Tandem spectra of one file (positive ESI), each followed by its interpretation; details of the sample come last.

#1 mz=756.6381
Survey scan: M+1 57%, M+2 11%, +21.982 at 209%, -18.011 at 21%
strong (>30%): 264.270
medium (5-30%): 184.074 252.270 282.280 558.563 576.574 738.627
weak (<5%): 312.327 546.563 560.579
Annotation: [M+H]+ of HexCer 18:1;O2/20:0, C44H85NO8 (rule-based lipid annotation). RT = 11.7 min CE 25.
Peak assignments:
- 252.270 C17H34N+
- 738.627 C44H84NO7+ (H2O lost)

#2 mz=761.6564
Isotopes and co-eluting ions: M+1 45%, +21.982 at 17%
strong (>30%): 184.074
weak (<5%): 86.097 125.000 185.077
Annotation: C43H90N2O6P+; most likely C43H89N2O6P as [M+H]+. No structure assigned. RT = 11.8 min CE 25.
Peak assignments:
- 184.074 C5H15NO4P+

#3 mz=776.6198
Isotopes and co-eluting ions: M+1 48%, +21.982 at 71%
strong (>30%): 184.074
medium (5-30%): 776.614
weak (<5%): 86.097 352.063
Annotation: [M+H]+ of PC 35:0, C43H86NO8P. RT = 11.8 min CE 25.
Peak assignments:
- 86.097 C5H12N+
- 184.074 C5H15NO4P+
- 776.614 C43H87NO8P+ (precursor)

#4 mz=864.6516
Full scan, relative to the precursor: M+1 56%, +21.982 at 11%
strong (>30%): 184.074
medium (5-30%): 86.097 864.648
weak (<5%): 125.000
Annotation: PC 42:5, C50H90NO8P, [M+H]+; phosphatidylcholine by its class-specific fragments. RT = 11.8 min CE 25.
Peak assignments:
- 86.097 C5H12N+
- 184.074 C5H15NO4P+
- 864.648 C50H91NO8P+ (precursor)

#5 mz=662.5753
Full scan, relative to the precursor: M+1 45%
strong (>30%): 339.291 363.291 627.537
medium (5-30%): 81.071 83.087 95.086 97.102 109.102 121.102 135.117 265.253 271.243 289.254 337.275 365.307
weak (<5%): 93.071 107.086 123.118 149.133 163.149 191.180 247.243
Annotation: Lipid: DG 18:1_20:3 (C41H72O5, [M+NH4]+). Double-bond positions are not determined. RT = 11.9 min CE 25.
Peak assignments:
- 81.071 C6H9+
- 83.087 C6H11+
- 93.071 C7H9+
- 95.086 C7H11+
- 97.102 C7H13+
- 107.086 C8H11+
- 109.102 C8H13+
- 135.117 C10H15+
- 149.133 C11H17+
- 163.149 C12H19+
- 365.307 C23H41O3+
- 627.537 C41H71O4+ (H2O + NH3 lost)

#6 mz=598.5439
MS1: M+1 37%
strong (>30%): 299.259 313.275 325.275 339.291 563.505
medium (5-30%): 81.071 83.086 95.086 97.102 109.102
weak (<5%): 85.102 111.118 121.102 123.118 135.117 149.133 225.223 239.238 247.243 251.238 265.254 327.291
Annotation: Fragments are those of a diacylglycerol. Mass fits DG 33:1, C36H68O5, as [M+NH4]+. RT = 11.9 min CE 25.
Peak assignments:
- 81.071 C6H9+
- 83.086 C6H11+
- 85.102 C6H13+
- 95.086 C7H11+
- 97.102 C7H13+
- 109.102 C8H13+
- 135.117 C10H15+
- 225.223 C15H29O+
- 265.254 C18H33O+

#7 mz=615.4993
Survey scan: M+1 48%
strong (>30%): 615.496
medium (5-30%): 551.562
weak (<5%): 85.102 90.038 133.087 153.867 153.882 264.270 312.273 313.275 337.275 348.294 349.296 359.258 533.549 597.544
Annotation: Not annotated. RT = 11.9 min CE 25.

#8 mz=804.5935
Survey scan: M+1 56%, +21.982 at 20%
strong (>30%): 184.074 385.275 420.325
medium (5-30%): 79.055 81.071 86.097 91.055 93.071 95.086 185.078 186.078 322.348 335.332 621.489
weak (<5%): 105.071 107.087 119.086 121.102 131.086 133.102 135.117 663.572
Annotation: The ion is C47H83NO7P+. RT = 11.9 min CE 25.
Peak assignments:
- 79.055 C6H7+
- 81.071 C6H9+
- 86.097 C5H12N+
- 91.055 C7H7+
- 93.071 C7H9+
- 95.086 C7H11+
- 105.071 C8H9+
- 107.087 C8H11+
- 119.086 C9H11+
- 131.086 C10H11+
- 184.074 C5H15NO4P+
- 322.348 C22H44N+
- 385.275 C18H42O6P+
- 420.325 C26H44O4+•
- 621.489 C34H70O7P+

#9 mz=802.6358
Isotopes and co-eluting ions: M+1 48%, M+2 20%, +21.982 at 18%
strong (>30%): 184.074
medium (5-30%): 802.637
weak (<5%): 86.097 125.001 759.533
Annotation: Lipid: PC 37:1 (C45H88NO8P, [M+H]+). RT = 11.9 min CE 25.
Peak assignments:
- 86.097 C5H12N+
- 184.074 C5H15NO4P+
- 802.637 C45H89NO8P+ (precursor)

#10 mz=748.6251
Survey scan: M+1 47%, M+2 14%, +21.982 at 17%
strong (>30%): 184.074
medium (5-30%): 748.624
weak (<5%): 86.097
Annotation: [M+H]+ of PC O-34:0, C42H86NO7P. RT = 11.9 min CE 25.
Peak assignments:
- 184.074 C5H15NO4P+
- 748.624 C42H87NO7P+ (precursor)

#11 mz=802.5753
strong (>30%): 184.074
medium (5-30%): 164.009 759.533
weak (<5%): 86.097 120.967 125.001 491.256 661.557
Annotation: The ion is C45H82NNaO7P+. Class: Glycerophospholipids. This ion alone may not settle the call. RT = 12.0 min CE 25.
Peak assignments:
- 86.097 C5H12N+
- 164.009 C2H8NNaO4P+
- 661.557 C43H74NaO3+

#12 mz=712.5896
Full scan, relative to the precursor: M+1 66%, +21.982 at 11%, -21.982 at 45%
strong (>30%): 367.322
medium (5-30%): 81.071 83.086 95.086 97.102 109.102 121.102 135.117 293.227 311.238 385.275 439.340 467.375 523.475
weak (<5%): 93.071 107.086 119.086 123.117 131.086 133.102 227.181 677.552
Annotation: DG 20:1_22:6, C45H74O5, [M+NH4]+; diacylglycerol by its class-specific fragments. RT = 12.1 min CE 25.
Peak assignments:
- 81.071 C6H9+
- 83.086 C6H11+
- 93.071 C7H9+
- 95.086 C7H11+
- 97.102 C7H13+
- 109.102 C8H13+
- 131.086 C10H11+
- 133.102 C10H13+
- 135.117 C10H15+
- 523.475 C33H63O4+

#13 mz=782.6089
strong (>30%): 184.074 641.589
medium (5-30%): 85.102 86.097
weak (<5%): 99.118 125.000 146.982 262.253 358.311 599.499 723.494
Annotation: The ion is C45H85NO7P+. RT = 12.1 min CE 25.
Peak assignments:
- 85.102 C6H13+
- 86.097 C5H12N+
- 184.074 C5H15NO4P+

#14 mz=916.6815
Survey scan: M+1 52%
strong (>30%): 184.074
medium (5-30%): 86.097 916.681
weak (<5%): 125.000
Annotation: C54H95NO8P+; most likely C54H94NO8P as [M+H]+. No structure assigned. RT = 12.1 min CE 25.
Peak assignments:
- 86.097 C5H12N+
- 184.074 C5H15NO4P+
- 916.681 C54H95NO8P+ (precursor)

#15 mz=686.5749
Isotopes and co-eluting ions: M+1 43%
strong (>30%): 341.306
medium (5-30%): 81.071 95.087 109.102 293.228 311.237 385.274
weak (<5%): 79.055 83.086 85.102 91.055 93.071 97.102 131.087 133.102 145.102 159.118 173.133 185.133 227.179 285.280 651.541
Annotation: Fragments are those of a diacylglycerol. Mass fits DG 18:0_22:6, C43H72O5, as [M+NH4]+. RT = 12.1 min CE 25.
Peak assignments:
- 81.071 C6H9+
- 85.102 C6H13+
- 95.087 C7H11+
- 109.102 C8H13+
- 131.087 C10H11+
- 133.102 C10H13+
- 293.228 C22H29+
- 651.541 C43H71O4+ (H2O + NH3 lost)

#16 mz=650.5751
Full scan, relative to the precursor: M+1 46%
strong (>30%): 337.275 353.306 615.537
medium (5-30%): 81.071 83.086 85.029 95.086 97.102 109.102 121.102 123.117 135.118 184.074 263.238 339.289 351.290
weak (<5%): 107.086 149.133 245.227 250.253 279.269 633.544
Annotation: Fragments are those of a diacylglycerol. Mass fits DG 18:2_19:1, C40H72O5, as [M+NH4]+. RT = 12.1 min CE 25.
Peak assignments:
- 81.071 C6H9+
- 83.086 C6H11+
- 85.029 C4H5O2+
- 95.086 C7H11+
- 97.102 C7H13+
- 109.102 C8H13+
- 123.117 C9H15+
- 135.118 C10H15+
- 263.238 C18H31O+

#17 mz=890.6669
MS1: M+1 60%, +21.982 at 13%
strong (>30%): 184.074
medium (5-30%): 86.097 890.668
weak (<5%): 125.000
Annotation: [M+H]+ of PC 44:6, C52H92NO8P. RT = 12.1 min CE 25.
Peak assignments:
- 86.097 C5H12N+
- 184.074 C5H15NO4P+
- 890.668 C52H93NO8P+ (precursor)

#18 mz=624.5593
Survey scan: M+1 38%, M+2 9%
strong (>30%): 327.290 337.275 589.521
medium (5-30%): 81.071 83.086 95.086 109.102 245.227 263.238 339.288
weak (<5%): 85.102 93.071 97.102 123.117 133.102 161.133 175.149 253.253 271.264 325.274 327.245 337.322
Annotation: [M+NH4]+ of DG 17:0_18:2, C38H70O5 (rule-based lipid annotation). Double-bond positions are not determined. RT = 12.2 min CE 25.
Peak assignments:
- 81.071 C6H9+
- 83.086 C6H11+
- 95.086 C7H11+
- 97.102 C7H13+
- 109.102 C8H13+
- 123.117 C9H15+
- 245.227 C18H29+

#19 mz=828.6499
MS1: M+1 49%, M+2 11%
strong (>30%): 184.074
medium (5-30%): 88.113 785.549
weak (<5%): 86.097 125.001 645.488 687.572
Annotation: The ion is C47H91NO8P+. RT = 12.2 min CE 25.
Peak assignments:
- 86.097 C5H12N+
- 88.113 C5H14N+
- 184.074 C5H15NO4P+

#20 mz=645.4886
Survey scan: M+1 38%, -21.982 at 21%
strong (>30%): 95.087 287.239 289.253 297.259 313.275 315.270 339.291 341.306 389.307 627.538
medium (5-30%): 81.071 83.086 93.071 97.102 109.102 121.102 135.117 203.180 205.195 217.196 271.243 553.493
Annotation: Ion formula probably C38H70KO5+. RT = 12.2 min CE 25.
Peak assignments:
- 81.071 C6H9+
- 83.086 C6H11+
- 93.071 C7H9+
- 95.087 C7H11+
- 97.102 C7H13+
- 109.102 C8H13+
- 135.117 C10H15+
- 271.243 C20H31+
- 287.239 C20H31O+
- 297.259 C22H33+
- 315.270 C22H35O+
- 339.291 C21H39O3+
- 389.307 C25H41O3+

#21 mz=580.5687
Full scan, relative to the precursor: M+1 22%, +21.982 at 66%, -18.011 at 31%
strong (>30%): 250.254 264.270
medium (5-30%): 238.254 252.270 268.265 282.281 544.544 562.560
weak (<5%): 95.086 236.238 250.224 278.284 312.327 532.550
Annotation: ceramide; Cer 37:1;O2; C37H73NO3; [M+H]+. RT = 12.2 min CE 25.
Peak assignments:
- 250.254 C17H32N+
- 252.270 C17H34N+
- 264.270 C18H34N+
- 268.265 C17H34NO+
- 282.281 C18H36NO+
- 562.560 C37H72NO2+ (H2O lost)

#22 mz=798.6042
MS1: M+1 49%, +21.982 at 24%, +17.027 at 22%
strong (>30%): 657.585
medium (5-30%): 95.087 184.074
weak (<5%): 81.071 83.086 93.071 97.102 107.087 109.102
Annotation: The ion is C45H85NO8P+. RT = 12.2 min CE 25.
Peak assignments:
- 81.071 C6H9+
- 95.087 C7H11+
- 184.074 C5H15NO4P+
- 657.585 C43H77O4+

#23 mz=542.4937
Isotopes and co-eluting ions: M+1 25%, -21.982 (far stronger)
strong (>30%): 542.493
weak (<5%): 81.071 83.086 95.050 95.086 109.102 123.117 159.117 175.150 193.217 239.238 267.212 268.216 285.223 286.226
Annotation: The ion is C34H65NNaO2+. This ion alone may not settle the call. RT = 12.2 min CE 25.
Peak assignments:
- 81.071 C6H9+
- 83.086 C6H11+
- 95.050 C6H7O+
- 95.086 C7H11+
- 109.102 C8H13+
- 123.117 C9H15+
- 175.150 C13H19+
- 239.238 C16H31O+
- 542.493 C34H65NNaO2+ (precursor)

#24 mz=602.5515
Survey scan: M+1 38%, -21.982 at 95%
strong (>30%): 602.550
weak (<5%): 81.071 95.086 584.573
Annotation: [M+Na]+ of Cer 37:1;O2, C37H73NO3. This ion alone may not settle the call. RT = 12.2 min CE 25.
Peak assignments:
- 81.071 C6H9+
- 95.086 C7H11+
- 602.550 C37H73NNaO3+ (precursor)

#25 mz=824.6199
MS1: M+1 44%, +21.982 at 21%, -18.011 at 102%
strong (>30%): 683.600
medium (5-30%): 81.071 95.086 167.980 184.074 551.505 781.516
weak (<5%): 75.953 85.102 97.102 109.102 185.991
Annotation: The ion is C47H87NO8P+. RT = 12.3 min CE 25.
Peak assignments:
- 81.071 C6H9+
- 95.086 C7H11+
- 184.074 C5H15NO4P+
- 683.600 C45H79O4+

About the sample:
Mass spectrometer: Thermo Q Exactive Plus Orbitrap
Run type: pooled QC
Method: positive mode, reversed phase C18
Sample metadata: chromatography: Reversed phase; ACQUITY UPLC CSH C18 (100 x 2.1mm,1.7um); material: Liver
Dataset: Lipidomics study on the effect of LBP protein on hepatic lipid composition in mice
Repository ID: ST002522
